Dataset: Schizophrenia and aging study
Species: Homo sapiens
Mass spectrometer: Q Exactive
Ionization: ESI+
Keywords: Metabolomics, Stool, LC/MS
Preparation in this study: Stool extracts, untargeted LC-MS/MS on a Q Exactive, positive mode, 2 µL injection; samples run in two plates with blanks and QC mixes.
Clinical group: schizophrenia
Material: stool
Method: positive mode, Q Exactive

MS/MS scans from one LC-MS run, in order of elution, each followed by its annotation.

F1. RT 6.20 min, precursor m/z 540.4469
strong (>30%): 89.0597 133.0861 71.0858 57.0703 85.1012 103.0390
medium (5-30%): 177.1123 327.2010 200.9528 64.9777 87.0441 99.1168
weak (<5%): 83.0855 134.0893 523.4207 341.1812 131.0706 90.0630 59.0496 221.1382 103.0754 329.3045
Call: C28H62NO8+; most likely C28H58O8 as [M+NH4]+. No structure assigned. Estimated probability 0.99.
Assigned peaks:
- 523.4207 C28H59O8+
- 327.2010 C14H31O8+
- 131.0706 C6H11O3+
- 103.0390 C4H7O3+
- 99.1168 C7H15+
- 87.0441 C4H7O2+
- 85.1012 C6H13+
- 83.0855 C6H11+
- 71.0858 C5H11+
- 59.0496 C3H7O+
- 57.0703 C4H9+
Chance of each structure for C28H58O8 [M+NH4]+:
- 48% CCCCCCCCCCCCCCOCCOCCOCCOCCOCCOCCOCCO
- 52% none of these

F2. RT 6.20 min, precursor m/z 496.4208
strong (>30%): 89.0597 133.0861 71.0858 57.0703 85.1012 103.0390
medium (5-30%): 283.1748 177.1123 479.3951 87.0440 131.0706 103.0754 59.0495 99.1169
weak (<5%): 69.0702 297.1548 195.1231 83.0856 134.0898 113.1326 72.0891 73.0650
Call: C26H58NO7+; most likely C26H54O7 as [M+NH4]+. No structure assigned. Class: Organooxygen compounds. Estimated probability 0.99.
Assigned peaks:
- 479.3951 C26H55O7+
- 283.1748 C12H27O7+
- 195.1231 C8H19O5+
- 131.0706 C6H11O3+
- 103.0754 C5H11O2+
- 103.0390 C4H7O3+
- 99.1169 C7H15+
- 87.0440 C4H7O2+
- 85.1012 C6H13+
- 71.0858 C5H11+
- 69.0702 C5H9+
- 59.0495 C3H7O+
- 57.0703 C4H9+
Chance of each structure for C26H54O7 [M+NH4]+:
- 48% 3,6,9,12,15,18-Hexaoxadotriacontan-1-ol, CCCCCCCCCCCCCCOCCOCCOCCOCCOCCOCCO
- 52% none of these

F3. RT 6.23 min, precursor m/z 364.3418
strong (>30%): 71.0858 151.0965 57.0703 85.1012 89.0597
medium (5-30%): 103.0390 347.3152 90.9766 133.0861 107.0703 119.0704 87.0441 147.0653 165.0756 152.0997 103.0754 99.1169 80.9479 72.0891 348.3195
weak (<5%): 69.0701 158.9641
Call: C20H46NO4+; most likely C20H42O4 as [M+NH4]+. No structure assigned. Estimated probability 0.99.
Assigned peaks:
- 347.3152 C20H43O4+
- 151.0965 C6H15O4+
- 119.0704 C5H11O3+
- 107.0703 C4H11O3+
- 103.0754 C5H11O2+
- 103.0390 C4H7O3+
- 99.1169 C7H15+
- 87.0441 C4H7O2+
- 85.1012 C6H13+
- 71.0858 C5H11+
- 69.0701 C5H9+
- 57.0703 C4H9+
Chance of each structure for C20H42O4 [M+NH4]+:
- 44% 2-[2-(2-tetradecoxyethoxy)ethoxy]ethanol, CCCCCCCCCCCCCCOCCOCCOCCO
- 56% none of these

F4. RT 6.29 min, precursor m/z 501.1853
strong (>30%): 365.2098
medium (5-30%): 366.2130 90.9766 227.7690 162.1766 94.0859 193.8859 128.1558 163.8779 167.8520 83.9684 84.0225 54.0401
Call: No confident match or formula.

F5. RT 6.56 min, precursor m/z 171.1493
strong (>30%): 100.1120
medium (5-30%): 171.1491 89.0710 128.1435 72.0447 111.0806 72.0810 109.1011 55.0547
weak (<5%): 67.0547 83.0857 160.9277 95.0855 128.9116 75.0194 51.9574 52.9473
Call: C9H19N2O+; most likely C9H18N2O as [M+H]+. No structure assigned. Estimated probability 0.93.
Assigned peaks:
- 171.1491 C9H19N2O+ precursor
- 128.1435 C8H18N+
- 111.0806 C7H11O+
- 109.1011 C8H13+
- 100.1120 C6H14N+
- 89.0710 C3H9N2O+
- 83.0857 C6H11+
- 72.0810 C4H10N+
- 72.0447 C3H6NO+
- 67.0547 C5H7+
- 55.0547 C4H7+
Chance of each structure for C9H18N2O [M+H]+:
- 4% 3-amino-N-cyclohexylpropanamide, NCCC(=O)NC1CCCCC1
- 4% 1-Cyclohexyl-3-ethylurea, CCNC(=O)NC1CCCCC1
- 3% 2-amino-N-cyclohexylpropanamide, CC(N)C(=O)NC1CCCCC1
- 89% none of these
